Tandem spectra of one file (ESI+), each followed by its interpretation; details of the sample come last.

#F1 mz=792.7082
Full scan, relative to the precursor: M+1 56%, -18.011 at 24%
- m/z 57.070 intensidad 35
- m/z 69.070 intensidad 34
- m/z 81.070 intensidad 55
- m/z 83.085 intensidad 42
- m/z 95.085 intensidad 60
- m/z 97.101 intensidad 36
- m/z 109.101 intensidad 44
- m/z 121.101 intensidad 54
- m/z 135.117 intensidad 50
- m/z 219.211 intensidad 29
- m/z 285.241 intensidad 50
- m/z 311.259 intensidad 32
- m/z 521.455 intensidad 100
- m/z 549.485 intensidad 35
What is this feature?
Composition C49H94NO6+; not identified further. Likely class: Glycerolipids. Elutes at 980 s.
Assigned peaks: m/z 57.070 C4H9+ | m/z 69.070 C5H9+ | m/z 81.070 C6H9+ | m/z 83.085 C6H11+ | m/z 95.085 C7H11+ | m/z 97.101 C7H13+ | m/z 109.101 C8H13+ | m/z 121.101 C9H13+ | m/z 135.117 C10H15+ | m/z 219.211 C16H27+ | m/z 285.241 C17H33O3+ | m/z 311.259 C19H35O3+ | m/z 521.455 C33H61O4+ | m/z 549.485 C35H65O4+

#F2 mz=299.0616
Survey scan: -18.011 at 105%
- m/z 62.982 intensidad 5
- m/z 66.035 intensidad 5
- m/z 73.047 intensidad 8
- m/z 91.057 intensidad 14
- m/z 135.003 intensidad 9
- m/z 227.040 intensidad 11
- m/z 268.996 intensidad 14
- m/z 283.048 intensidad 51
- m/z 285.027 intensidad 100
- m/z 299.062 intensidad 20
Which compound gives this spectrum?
No confident match or formula. Elutes at 996 s.

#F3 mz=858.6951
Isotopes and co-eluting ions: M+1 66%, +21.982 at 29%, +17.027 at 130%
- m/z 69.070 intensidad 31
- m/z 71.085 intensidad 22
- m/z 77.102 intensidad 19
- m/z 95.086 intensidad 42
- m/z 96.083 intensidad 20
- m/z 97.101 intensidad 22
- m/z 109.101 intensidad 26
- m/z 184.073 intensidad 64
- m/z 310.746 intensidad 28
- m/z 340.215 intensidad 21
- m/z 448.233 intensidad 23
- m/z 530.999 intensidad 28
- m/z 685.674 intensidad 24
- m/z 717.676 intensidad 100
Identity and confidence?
Composition C49H97NO8P+; not identified further. Likely class: Glycerophospholipids. Elutes at 990 s.
Assigned peaks: m/z 69.070 C5H9+ | m/z 71.085 C5H11+ | m/z 95.086 C7H11+ | m/z 97.101 C7H13+ | m/z 109.101 C8H13+ | m/z 184.073 C5H15NO4P+ | m/z 340.215 C19H33O3P+• | m/z 717.676 C47H89O4+

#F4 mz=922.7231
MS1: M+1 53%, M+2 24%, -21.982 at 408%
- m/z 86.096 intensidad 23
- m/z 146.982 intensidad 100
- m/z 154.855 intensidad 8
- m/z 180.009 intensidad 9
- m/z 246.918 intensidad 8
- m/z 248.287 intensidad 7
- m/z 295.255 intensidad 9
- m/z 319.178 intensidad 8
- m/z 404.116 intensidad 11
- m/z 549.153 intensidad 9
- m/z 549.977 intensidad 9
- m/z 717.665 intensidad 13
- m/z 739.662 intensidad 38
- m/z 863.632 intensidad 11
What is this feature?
Lipid PC 44:1 (C52H102NO8P, [M+Na]+); chains and positions are not fixed. Another ion of the same compound would help confirm this. Elutes at 1011 s.
Assigned peaks: m/z 86.096 C5H12N+ | m/z 146.982 C2H5NaO4P+

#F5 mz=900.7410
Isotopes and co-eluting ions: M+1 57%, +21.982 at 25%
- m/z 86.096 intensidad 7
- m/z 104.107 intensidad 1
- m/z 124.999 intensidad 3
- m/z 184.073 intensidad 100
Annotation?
Likely formula C52H102NO8P ([M+H]+, ion C52H103NO8P+). Likely class: Glycerophospholipids. Elutes at 1011 s.
Assigned peaks: m/z 86.096 C5H12N+ | m/z 184.073 C5H15NO4P+

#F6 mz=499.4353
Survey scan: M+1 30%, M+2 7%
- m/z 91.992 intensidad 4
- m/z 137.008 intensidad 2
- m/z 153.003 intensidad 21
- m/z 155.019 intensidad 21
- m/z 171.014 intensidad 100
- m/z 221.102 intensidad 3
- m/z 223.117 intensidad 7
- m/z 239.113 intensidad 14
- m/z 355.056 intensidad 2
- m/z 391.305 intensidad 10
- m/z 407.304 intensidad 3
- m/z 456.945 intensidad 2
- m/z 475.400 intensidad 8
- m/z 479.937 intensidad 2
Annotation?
Unknown. Elutes at 971 s.

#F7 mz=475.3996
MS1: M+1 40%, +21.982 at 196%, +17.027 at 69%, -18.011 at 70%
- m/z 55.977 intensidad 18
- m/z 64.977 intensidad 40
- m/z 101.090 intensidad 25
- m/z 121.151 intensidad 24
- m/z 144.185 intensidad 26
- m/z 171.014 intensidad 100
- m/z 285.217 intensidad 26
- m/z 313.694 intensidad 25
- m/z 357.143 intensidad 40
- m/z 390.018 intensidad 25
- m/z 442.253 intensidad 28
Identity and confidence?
Unknown. Elutes at 970 s.

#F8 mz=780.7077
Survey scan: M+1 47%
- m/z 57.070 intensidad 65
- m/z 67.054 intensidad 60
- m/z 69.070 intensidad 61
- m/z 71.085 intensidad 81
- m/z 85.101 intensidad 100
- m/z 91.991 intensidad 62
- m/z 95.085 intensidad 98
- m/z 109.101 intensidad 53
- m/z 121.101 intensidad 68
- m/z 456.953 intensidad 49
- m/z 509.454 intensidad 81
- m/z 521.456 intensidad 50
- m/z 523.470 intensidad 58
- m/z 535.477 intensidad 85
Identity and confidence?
Lipid: TG 45:1 (C48H90O6, [M+NH4]+). Sum composition; the individual chains are not resolved. Elutes at 1007 s.
Assigned peaks: m/z 57.070 C4H9+ | m/z 67.054 C5H7+ | m/z 69.070 C5H9+ | m/z 71.085 C5H11+ | m/z 85.101 C6H13+ | m/z 95.085 C7H11+ | m/z 109.101 C8H13+ | m/z 121.101 C9H13+ | m/z 509.454 C32H61O4+ | m/z 521.456 C33H61O4+ | m/z 523.470 C33H63O4+

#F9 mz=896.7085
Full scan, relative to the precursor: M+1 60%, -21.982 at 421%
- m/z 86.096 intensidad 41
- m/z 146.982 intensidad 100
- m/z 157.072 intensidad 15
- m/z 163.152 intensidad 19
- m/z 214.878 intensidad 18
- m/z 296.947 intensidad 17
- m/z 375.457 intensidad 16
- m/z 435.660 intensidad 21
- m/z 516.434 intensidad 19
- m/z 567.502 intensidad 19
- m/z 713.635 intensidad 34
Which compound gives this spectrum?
Lipid PC 42:0 (C50H100NO8P, [M+Na]+); chains and positions are not fixed. Another ion of the same compound would help confirm this. Elutes at 999 s.
Assigned peaks: m/z 86.096 C5H12N+ | m/z 146.982 C2H5NaO4P+

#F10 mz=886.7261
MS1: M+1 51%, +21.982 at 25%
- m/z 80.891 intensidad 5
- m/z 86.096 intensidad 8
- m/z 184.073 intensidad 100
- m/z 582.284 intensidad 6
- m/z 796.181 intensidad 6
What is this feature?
Fragments are those of a phosphatidylcholine. Mass fits PC 43:1, C51H100NO8P, as [M+H]+. Elutes at 970 s.
Assigned peaks: m/z 86.096 C5H12N+ | m/z 184.073 C5H15NO4P+

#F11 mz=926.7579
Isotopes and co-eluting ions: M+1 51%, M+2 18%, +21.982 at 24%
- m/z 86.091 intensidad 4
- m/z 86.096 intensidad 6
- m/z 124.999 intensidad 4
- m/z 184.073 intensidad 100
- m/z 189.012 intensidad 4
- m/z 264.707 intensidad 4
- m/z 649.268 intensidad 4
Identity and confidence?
Lipid: PC 46:2 (C54H104NO8P, [M+H]+). Only the total of carbons and double bonds is known. Elutes at 1016 s.
Assigned peaks: m/z 86.096 C5H12N+ | m/z 124.999 C2H6O4P+ | m/z 184.073 C5H15NO4P+

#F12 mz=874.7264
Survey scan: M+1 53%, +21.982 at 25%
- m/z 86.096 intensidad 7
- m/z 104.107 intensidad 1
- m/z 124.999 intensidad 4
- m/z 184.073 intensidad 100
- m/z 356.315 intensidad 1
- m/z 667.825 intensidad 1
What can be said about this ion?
Fragments are those of a phosphatidylcholine. Mass fits PC 42:0, C50H100NO8P, as [M+H]+. Elutes at 995 s.
Assigned peaks: m/z 86.096 C5H12N+ | m/z 184.073 C5H15NO4P+

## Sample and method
Species: Homo sapiens
Instrument: Thermo Q Exactive Orbitrap
Preparation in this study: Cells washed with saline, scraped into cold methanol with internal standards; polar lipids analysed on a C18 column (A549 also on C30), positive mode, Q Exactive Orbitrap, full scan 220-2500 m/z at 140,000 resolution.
Run details: strain: A549; method: reversed phase C18, positive mode; genotype: wild type; time: 24 hours; material: lung cancer cells; treatment: 13C3 serine tracer
Title: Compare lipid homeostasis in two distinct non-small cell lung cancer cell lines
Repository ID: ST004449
